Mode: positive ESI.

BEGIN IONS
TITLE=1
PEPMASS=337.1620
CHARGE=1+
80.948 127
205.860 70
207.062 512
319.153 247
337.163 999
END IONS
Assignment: The ion is C16H26NaO6+. Retention time: 4.8 min.

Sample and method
The study covers: Pseudomonas, Bacillus
Instrument: Q Exactive
Study design: Time course of interaction between Pseudomonas and Bacillus in LB medium, sampled at 24, 48, 72 and 96 hours. Cultures include Bacillus strain 3610, Pseudomonas strain 1606, a T6SS-related strain and a triple mutant, plus LB medium controls.
Time: 96 hours
Medium: LB
Dataset: Pseud Bac timecourse
